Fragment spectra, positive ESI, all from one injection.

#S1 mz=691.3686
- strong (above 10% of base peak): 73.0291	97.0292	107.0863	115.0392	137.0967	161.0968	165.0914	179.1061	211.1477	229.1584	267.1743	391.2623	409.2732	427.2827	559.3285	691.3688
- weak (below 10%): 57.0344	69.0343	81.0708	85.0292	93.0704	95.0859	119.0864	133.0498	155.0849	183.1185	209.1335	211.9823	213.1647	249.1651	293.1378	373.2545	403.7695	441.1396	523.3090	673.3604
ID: Ion formula C37H55O12+; adduct and structure open. Class: Steroids and steroid derivatives. Confidence 0.99. Eluted at 328 s.
Annotated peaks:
  57.0344 = C3H5O+
  69.0343 = C4H5O+
  73.0291 = C3H5O2+
  81.0708 = C6H9+
  85.0292 = C4H5O2+
  93.0704 = C7H9+
  95.0859 = C7H11+
  97.0292 = C5H5O2+
  107.0863 = C8H11+
  115.0392 = C5H7O3+
  119.0864 = C9H11+
  133.0498 = C5H9O4+
  137.0967 = C9H13O+
  155.0849 = C12H11+
  161.0968 = C11H13O+
  165.0914 = C10H13O2+
  179.1061 = C11H15O2+
  209.1335 = C16H17+
  211.1477 = C16H19+
  213.1647 = C16H21+
  229.1584 = C16H21O+
  249.1651 = C19H21+
  267.1743 = C19H23O+
  293.1378 = C16H21O5+
  373.2545 = C27H33O+
  391.2623 = C27H35O2+
  409.2732 = C27H37O3+
  427.2827 = C27H39O4+
  441.1396 = C20H25O11+
  523.3090 = C25H47O11+
  559.3285 = C32H47O8+
  673.3604 = C37H53O11+
  691.3688 = C37H55O12+ (precursor)

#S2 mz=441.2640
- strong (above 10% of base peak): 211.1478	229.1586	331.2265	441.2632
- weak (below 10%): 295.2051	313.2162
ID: Best ion formula, uncertain: C27H37O5+. Confidence 0.61. Eluted at 358 s.
Annotated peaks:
  211.1478 = C16H19+
  229.1586 = C16H21O+
  295.2051 = C21H27O+
  313.2162 = C21H29O2+
  331.2265 = C21H31O3+
  441.2632 = C27H37O5+ (precursor)

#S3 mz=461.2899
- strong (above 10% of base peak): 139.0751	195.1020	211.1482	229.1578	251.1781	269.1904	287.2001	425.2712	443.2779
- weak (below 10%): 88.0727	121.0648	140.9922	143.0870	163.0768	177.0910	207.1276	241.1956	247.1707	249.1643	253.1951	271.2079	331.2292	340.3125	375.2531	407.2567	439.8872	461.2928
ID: Ion formula C27H41O6+; adduct and structure open. Confidence 0.97. Eluted at 342 s.
Annotated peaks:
  121.0648 = C8H9O+
  139.0751 = C8H11O2+
  177.0910 = C11H13O2+
  195.1020 = C11H15O3+
  211.1482 = C16H19+
  229.1578 = C16H21O+
  241.1956 = C18H25+
  247.1707 = C16H23O2+
  249.1643 = C19H21+
  253.1951 = C19H25+
  269.1904 = C19H25O+
  287.2001 = C19H27O2+
  375.2531 = C23H35O4+
  407.2567 = C27H35O3+
  425.2712 = C27H37O4+
  443.2779 = C27H39O5+
  461.2928 = C27H41O6+ (precursor)

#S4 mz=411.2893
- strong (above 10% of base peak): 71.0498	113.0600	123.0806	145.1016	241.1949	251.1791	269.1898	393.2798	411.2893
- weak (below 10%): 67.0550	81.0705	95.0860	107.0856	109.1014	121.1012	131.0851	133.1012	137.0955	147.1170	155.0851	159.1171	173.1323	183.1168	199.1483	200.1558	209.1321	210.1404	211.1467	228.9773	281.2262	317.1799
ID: Ion formula C27H39O3+; adduct and structure open. Confidence 0.99. Eluted at 509 s.
Annotated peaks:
  67.0550 = C5H7+
  71.0498 = C4H7O+
  81.0705 = C6H9+
  95.0860 = C7H11+
  107.0856 = C8H11+
  109.1014 = C8H13+
  113.0600 = C6H9O2+
  121.1012 = C9H13+
  123.0806 = C8H11O+
  131.0851 = C10H11+
  133.1012 = C10H13+
  137.0955 = C9H13O+
  145.1016 = C11H13+
  147.1170 = C11H15+
  155.0851 = C12H11+
  159.1171 = C12H15+
  173.1323 = C13H17+
  183.1168 = C14H15+
  199.1483 = C15H19+
  209.1321 = C16H17+
  241.1949 = C18H25+
  251.1791 = C19H23+
  269.1898 = C19H25O+
  281.2262 = C21H29+
  393.2798 = C27H37O2+
  411.2893 = C27H39O3+ (precursor)

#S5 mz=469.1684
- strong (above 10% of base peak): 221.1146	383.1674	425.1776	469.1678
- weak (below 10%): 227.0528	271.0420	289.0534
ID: Ion C20H30NaO11+, likely [M+Na]+ of C20H30O11; structure open. Confidence 0.90. Eluted at 344 s.
Annotated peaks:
  221.1146 = C11H18NaO3+
  227.0528 = C8H12NaO6+
  271.0420 = C9H12NaO8+
  289.0534 = C9H14NaO9+
  383.1674 = C17H28NaO8+
  425.1776 = C19H30NaO9+
  469.1678 = C20H30NaO11+ (precursor)

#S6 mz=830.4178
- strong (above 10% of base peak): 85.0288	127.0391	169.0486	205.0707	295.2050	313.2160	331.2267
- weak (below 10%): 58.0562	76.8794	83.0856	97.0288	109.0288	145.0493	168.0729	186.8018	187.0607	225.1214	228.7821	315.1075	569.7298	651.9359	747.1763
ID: Ion C40H64NO17+, likely [M+NH4]+ of C40H60O17; structure open. Class: Steroids and steroid derivatives. Confidence 0.96. Eluted at 373 s.
Annotated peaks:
  83.0856 = C6H11+
  85.0288 = C4H5O2+
  97.0288 = C5H5O2+
  109.0288 = C6H5O2+
  127.0391 = C6H7O3+
  145.0493 = C6H9O4+
  187.0607 = C8H11O5+
  205.0707 = C8H13O6+
  295.2050 = C21H27O+
  313.2160 = C21H29O2+
  315.1075 = C14H19O8+
  331.2267 = C21H31O3+

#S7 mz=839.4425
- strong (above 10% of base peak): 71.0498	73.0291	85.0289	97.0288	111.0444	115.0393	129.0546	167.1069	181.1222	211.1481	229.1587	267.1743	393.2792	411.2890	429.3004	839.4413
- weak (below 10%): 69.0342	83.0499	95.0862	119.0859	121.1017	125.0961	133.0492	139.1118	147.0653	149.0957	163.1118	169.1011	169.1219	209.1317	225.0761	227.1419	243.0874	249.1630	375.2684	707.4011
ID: Ion C43H67O16+, likely [M+H]+ of C43H66O16; structure open. Class: Steroids and steroid derivatives. Confidence 0.93. Eluted at 327 s.
Annotated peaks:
  69.0342 = C4H5O+
  71.0498 = C4H7O+
  73.0291 = C3H5O2+
  83.0499 = C5H7O+
  85.0289 = C4H5O2+
  95.0862 = C7H11+
  97.0288 = C5H5O2+
  111.0444 = C6H7O2+
  115.0393 = C5H7O3+
  119.0859 = C9H11+
  121.1017 = C9H13+
  125.0961 = C8H13O+
  129.0546 = C6H9O3+
  133.0492 = C5H9O4+
  139.1118 = C9H15O+
  147.0653 = C6H11O4+
  149.0957 = C10H13O+
  163.1118 = C11H15O+
  167.1069 = C10H15O2+
  169.1011 = C13H13+
  169.1219 = C10H17O2+
  181.1222 = C11H17O2+
  209.1317 = C16H17+
  211.1481 = C16H19+
  225.0761 = C11H13O5+
  229.1587 = C16H21O+
  243.0874 = C11H15O6+
  249.1630 = C19H21+
  267.1743 = C19H23O+
  375.2684 = C27H35O+
  393.2792 = C27H37O2+
  411.2890 = C27H39O3+
  429.3004 = C27H41O4+
  707.4011 = C38H59O12+
  839.4413 = C43H67O16+ (precursor)

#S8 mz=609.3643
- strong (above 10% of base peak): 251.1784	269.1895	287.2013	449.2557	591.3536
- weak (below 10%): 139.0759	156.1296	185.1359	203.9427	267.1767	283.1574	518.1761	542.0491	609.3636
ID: Ion C33H53O10+, likely [M+H]+ of C33H52O10; structure open. Class: Steroids and steroid derivatives. Confidence 0.96. Eluted at 353 s.
Possible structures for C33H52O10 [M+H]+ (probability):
  CC1C2C(CC3C4CC=C5CC(OC6OC(CO)C(O)C(O)C6O)CC(O)C5(C)C4CCC32C)OC12CCC(CO)CO2 (in silico) 5%
  CC1C2C(CC3C4CC=C5CC(OC6OC(CO)C(O)C(O)C6O)CC(O)C5(C)C4CCC32C)OC12CCC(C)(O)CO2 (in silico) 4%
  CC1COC2(OC3CC4C5CC=C6CC(OC7OC(CO)C(O)C(O)C7O)CC(O)C6(C)C5CCC4(C)C3C2C)C(O)C1 (in silico) 3%
  not listed 88%
Annotated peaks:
  139.0759 = C8H11O2+
  251.1784 = C19H23+
  269.1895 = C19H25O+
  287.2013 = C19H27O2+
  449.2557 = C25H37O7+
  591.3536 = C33H51O9+
  609.3636 = C33H53O10+ (precursor)

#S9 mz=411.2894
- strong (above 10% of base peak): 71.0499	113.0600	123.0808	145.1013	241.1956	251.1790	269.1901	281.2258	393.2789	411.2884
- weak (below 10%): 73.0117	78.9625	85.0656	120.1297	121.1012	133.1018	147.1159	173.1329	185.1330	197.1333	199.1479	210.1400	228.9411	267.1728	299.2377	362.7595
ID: Ion formula C27H39O3+; adduct and structure open. Confidence 0.99. Eluted at 431 s.
Annotated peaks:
  71.0499 = C4H7O+
  85.0656 = C5H9O+
  113.0600 = C6H9O2+
  121.1012 = C9H13+
  123.0808 = C8H11O+
  133.1018 = C10H13+
  145.1013 = C11H13+
  173.1329 = C13H17+
  185.1330 = C14H17+
  197.1333 = C15H17+
  199.1479 = C15H19+
  241.1956 = C18H25+
  251.1790 = C19H23+
  269.1901 = C19H25O+
  281.2258 = C21H29+
  299.2377 = C21H31O+
  393.2789 = C27H37O2+
  411.2884 = C27H39O3+ (precursor)

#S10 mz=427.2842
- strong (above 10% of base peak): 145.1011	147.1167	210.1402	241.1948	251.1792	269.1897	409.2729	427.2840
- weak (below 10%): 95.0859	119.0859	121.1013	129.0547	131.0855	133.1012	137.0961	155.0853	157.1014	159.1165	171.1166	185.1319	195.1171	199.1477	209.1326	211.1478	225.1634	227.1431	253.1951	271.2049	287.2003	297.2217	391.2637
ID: Ion formula C27H39O4+; adduct and structure open. Confidence 0.99. Eluted at 346 s.
Annotated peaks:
  95.0859 = C7H11+
  119.0859 = C9H11+
  121.1013 = C9H13+
  129.0547 = C6H9O3+
  131.0855 = C10H11+
  133.1012 = C10H13+
  137.0961 = C9H13O+
  145.1011 = C11H13+
  147.1167 = C11H15+
  155.0853 = C12H11+
  157.1014 = C12H13+
  159.1165 = C12H15+
  171.1166 = C13H15+
  185.1319 = C14H17+
  195.1171 = C15H15+
  199.1477 = C15H19+
  209.1326 = C16H17+
  210.1402 = C16H18+•
  211.1478 = C16H19+
  225.1634 = C17H21+
  227.1431 = C16H19O+
  241.1948 = C18H25+
  251.1792 = C19H23+
  253.1951 = C19H25+
  269.1897 = C19H25O+
  271.2049 = C19H27O+
  287.2003 = C19H27O2+
  297.2217 = C21H29O+
  391.2637 = C27H35O2+
  409.2729 = C27H37O3+
  427.2840 = C27H39O4+ (precursor)

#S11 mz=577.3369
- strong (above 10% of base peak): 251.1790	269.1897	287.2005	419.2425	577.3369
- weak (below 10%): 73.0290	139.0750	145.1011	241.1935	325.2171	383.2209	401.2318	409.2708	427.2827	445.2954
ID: Ion formula C32H49O9+; adduct and structure open. Class: Steroids and steroid derivatives. Confidence 0.99. Eluted at 345 s.
Annotated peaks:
  73.0290 = C3H5O2+
  139.0750 = C8H11O2+
  145.1011 = C11H13+
  251.1790 = C19H23+
  269.1897 = C19H25O+
  287.2005 = C19H27O2+
  325.2171 = C22H29O2+
  383.2209 = C24H31O4+
  401.2318 = C24H33O5+
  419.2425 = C24H35O6+
  427.2827 = C27H39O4+
  445.2954 = C27H41O5+
  577.3369 = C32H49O9+ (precursor)

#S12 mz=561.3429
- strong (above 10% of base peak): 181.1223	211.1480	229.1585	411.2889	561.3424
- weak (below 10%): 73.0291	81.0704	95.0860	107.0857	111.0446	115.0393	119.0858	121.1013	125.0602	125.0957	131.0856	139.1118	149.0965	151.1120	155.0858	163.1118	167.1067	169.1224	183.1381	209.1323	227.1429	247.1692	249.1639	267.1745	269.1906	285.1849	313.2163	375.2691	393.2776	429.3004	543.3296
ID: Ion formula C32H49O8+; adduct and structure open. Confidence 1.00. Eluted at 340 s.
Annotated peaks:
  73.0291 = C3H5O2+
  81.0704 = C6H9+
  95.0860 = C7H11+
  107.0857 = C8H11+
  111.0446 = C6H7O2+
  115.0393 = C5H7O3+
  119.0858 = C9H11+
  121.1013 = C9H13+
  125.0602 = C7H9O2+
  125.0957 = C8H13O+
  131.0856 = C10H11+
  139.1118 = C9H15O+
  149.0965 = C10H13O+
  151.1120 = C10H15O+
  155.0858 = C12H11+
  163.1118 = C11H15O+
  167.1067 = C10H15O2+
  169.1224 = C10H17O2+
  181.1223 = C11H17O2+
  183.1381 = C11H19O2+
  209.1323 = C16H17+
  211.1480 = C16H19+
  227.1429 = C16H19O+
  229.1585 = C16H21O+
  247.1692 = C16H23O2+
  249.1639 = C19H21+
  267.1745 = C19H23O+
  269.1906 = C19H25O+
  285.1849 = C19H25O2+
  313.2163 = C21H29O2+
  393.2776 = C27H37O2+
  411.2889 = C27H39O3+
  429.3004 = C27H41O4+
  543.3296 = C32H47O7+
  561.3424 = C32H49O8+ (precursor)

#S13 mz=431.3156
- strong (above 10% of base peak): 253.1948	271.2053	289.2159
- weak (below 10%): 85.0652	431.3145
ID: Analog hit: Chlorogenin | CC1CCC2(OC1)OC1CC3C4CC(O)C5CC(O)CCC5(C)C4CCC3(C)C1C2C | [M+H]+ | delta -2.0157 | -H2. So [M+H]+ of C27H42O4. Reads as two fewer hydrogens (one more ring or double bond). Treat the relationship as a lead only. Eluted at 347 s.
Annotated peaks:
  253.1948 = C19H25+
  271.2053 = C19H27O+
  289.2159 = C19H29O2+
  431.3145 = C27H43O4+ (precursor)

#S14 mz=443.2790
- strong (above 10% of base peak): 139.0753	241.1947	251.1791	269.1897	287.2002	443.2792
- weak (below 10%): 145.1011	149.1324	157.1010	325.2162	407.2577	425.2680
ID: Ion formula C27H39O5+; adduct and structure open. Confidence 1.00. Eluted at 349 s.
Annotated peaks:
  139.0753 = C8H11O2+
  145.1011 = C11H13+
  149.1324 = C11H17+
  157.1010 = C12H13+
  241.1947 = C18H25+
  251.1791 = C19H23+
  269.1897 = C19H25O+
  287.2002 = C19H27O2+
  325.2162 = C22H29O2+
  407.2577 = C27H35O3+
  425.2680 = C27H37O4+
  443.2792 = C27H39O5+ (precursor)

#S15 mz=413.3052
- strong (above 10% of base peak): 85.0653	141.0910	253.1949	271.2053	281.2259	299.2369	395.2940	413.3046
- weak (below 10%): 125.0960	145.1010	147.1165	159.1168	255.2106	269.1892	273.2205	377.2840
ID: Ion formula C27H41O3+; adduct and structure open. Class: Steroids and steroid derivatives. Confidence 0.99. Eluted at 348 s.
Annotated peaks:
  85.0653 = C5H9O+
  125.0960 = C8H13O+
  141.0910 = C8H13O2+
  145.1010 = C11H13+
  147.1165 = C11H15+
  159.1168 = C12H15+
  253.1949 = C19H25+
  255.2106 = C19H27+
  269.1892 = C19H25O+
  271.2053 = C19H27O+
  273.2205 = C19H29O+
  281.2259 = C21H29+
  299.2369 = C21H31O+
  377.2840 = C27H37O+
  395.2940 = C27H39O2+
  413.3046 = C27H41O3+ (precursor)

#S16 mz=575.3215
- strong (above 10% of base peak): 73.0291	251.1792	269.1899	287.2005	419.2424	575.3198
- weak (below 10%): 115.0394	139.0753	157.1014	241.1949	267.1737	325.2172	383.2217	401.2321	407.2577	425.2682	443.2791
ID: Ion formula C32H47O9+; adduct and structure open. Class: Steroids and steroid derivatives. Confidence 0.99. Eluted at 331 s.
Annotated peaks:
  73.0291 = C3H5O2+
  115.0394 = C5H7O3+
  139.0753 = C8H11O2+
  157.1014 = C12H13+
  241.1949 = C18H25+
  251.1792 = C19H23+
  267.1737 = C19H23O+
  269.1899 = C19H25O+
  287.2005 = C19H27O2+
  325.2172 = C22H29O2+
  383.2217 = C24H31O4+
  401.2321 = C24H33O5+
  407.2577 = C27H35O3+
  419.2424 = C24H35O6+
  425.2682 = C27H37O4+
  443.2791 = C27H39O5+
  575.3198 = C32H47O9+ (precursor)

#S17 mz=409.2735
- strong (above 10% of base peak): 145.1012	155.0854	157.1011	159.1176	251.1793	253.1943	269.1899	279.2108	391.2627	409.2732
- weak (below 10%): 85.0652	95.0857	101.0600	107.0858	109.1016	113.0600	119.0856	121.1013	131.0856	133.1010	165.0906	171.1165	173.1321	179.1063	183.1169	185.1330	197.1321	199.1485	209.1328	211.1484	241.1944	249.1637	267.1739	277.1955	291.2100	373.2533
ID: Ion formula C27H37O3+; adduct and structure open. Class: Steroids and steroid derivatives. Confidence 1.00. Eluted at 346 s.
Annotated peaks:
  85.0652 = C5H9O+
  95.0857 = C7H11+
  101.0600 = C5H9O2+
  107.0858 = C8H11+
  109.1016 = C8H13+
  113.0600 = C6H9O2+
  119.0856 = C9H11+
  121.1013 = C9H13+
  131.0856 = C10H11+
  133.1010 = C10H13+
  145.1012 = C11H13+
  155.0854 = C12H11+
  157.1011 = C12H13+
  159.1176 = C12H15+
  165.0906 = C10H13O2+
  171.1165 = C13H15+
  173.1321 = C13H17+
  179.1063 = C11H15O2+
  183.1169 = C14H15+
  185.1330 = C14H17+
  197.1321 = C15H17+
  199.1485 = C15H19+
  209.1328 = C16H17+
  211.1484 = C16H19+
  241.1944 = C18H25+
  249.1637 = C19H21+
  251.1793 = C19H23+
  253.1943 = C19H25+
  267.1739 = C19H23O+
  269.1899 = C19H25O+
  277.1955 = C21H25+
  279.2108 = C21H27+
  291.2100 = C22H27+
  373.2533 = C27H33O+
  391.2627 = C27H35O2+
  409.2732 = C27H37O3+ (precursor)

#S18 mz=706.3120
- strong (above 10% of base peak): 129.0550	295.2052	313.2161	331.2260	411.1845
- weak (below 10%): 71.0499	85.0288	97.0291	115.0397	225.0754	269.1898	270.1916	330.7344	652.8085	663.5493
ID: Ion C32H52NO14S+, likely [M+NH4]+ of C32H48O14S; structure open. Class: Steroids and steroid derivatives. Confidence 0.96. Eluted at 354 s.
Possible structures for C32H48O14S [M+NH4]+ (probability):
  CC(=O)C1=CCC2C3CC=C4CC(OS(=O)(=O)O)CC(OC5OCC(O)C(O)C5OC5OC(C)C(O)C(O)C5O)C4(C)C3CCC12C (in silico) 21%
  not listed 79%
Annotated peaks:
  71.0499 = C4H7O+
  85.0288 = C4H5O2+
  97.0291 = C5H5O2+
  115.0397 = C5H7O3+
  129.0550 = C6H9O3+
  225.0754 = C11H13O5+
  269.1898 = C19H25O+
  295.2052 = C21H27O+
  313.2161 = C21H29O2+
  331.2260 = C21H31O3+

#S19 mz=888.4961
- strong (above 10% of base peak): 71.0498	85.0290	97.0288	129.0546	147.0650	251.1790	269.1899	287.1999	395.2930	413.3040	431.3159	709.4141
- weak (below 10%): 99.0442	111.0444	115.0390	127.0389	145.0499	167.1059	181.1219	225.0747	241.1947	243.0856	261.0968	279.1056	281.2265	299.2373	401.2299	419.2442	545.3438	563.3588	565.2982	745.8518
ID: Ion C44H74NO17+, likely [M+NH4]+ of C44H70O17; structure open. Confidence 0.97. Eluted at 325 s.
Annotated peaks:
  71.0498 = C4H7O+
  85.0290 = C4H5O2+
  97.0288 = C5H5O2+
  99.0442 = C5H7O2+
  111.0444 = C6H7O2+
  115.0390 = C5H7O3+
  127.0389 = C6H7O3+
  129.0546 = C6H9O3+
  145.0499 = C6H9O4+
  147.0650 = C6H11O4+
  167.1059 = C10H15O2+
  181.1219 = C11H17O2+
  241.1947 = C18H25+
  243.0856 = C11H15O6+
  251.1790 = C19H23+
  261.0968 = C11H17O7+
  269.1899 = C19H25O+
  281.2265 = C21H29+
  287.1999 = C19H27O2+
  299.2373 = C21H31O+
  395.2930 = C27H39O2+
  413.3040 = C27H41O3+
  419.2442 = C24H35O6+
  431.3159 = C27H43O4+
  563.3588 = C32H51O8+
  709.4141 = C38H61O12+

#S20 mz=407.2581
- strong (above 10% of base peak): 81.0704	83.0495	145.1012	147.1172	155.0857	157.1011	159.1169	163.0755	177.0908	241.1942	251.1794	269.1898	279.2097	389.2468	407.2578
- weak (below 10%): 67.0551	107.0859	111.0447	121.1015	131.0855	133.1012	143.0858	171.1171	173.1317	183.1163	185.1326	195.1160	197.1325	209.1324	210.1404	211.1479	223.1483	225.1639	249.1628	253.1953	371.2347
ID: Ion formula C27H35O3+; adduct and structure open. Confidence 0.99. Eluted at 350 s.
Annotated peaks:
  67.0551 = C5H7+
  81.0704 = C6H9+
  83.0495 = C5H7O+
  107.0859 = C8H11+
  111.0447 = C6H7O2+
  121.1015 = C9H13+
  131.0855 = C10H11+
  133.1012 = C10H13+
  143.0858 = C11H11+
  145.1012 = C11H13+
  147.1172 = C11H15+
  155.0857 = C12H11+
  157.1011 = C12H13+
  159.1169 = C12H15+
  163.0755 = C10H11O2+
  171.1171 = C13H15+
  173.1317 = C13H17+
  177.0908 = C11H13O2+
  183.1163 = C14H15+
  185.1326 = C14H17+
  195.1160 = C15H15+
  197.1325 = C15H17+
  209.1324 = C16H17+
  210.1404 = C16H18+•
  211.1479 = C16H19+
  223.1483 = C17H19+
  225.1639 = C17H21+
  241.1942 = C18H25+
  249.1628 = C19H21+
  251.1794 = C19H23+
  253.1953 = C19H25+
  269.1898 = C19H25O+
  279.2097 = C21H27+
  389.2468 = C27H33O2+
  407.2578 = C27H35O3+ (precursor)

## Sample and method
Source: Sansevieria cylindrica
Acquired on: Orbitrap Fusion
Study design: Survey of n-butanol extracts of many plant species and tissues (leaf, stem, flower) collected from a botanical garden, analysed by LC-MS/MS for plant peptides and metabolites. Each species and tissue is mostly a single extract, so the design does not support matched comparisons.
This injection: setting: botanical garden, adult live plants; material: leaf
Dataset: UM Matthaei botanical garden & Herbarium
Tags: Plant peptides
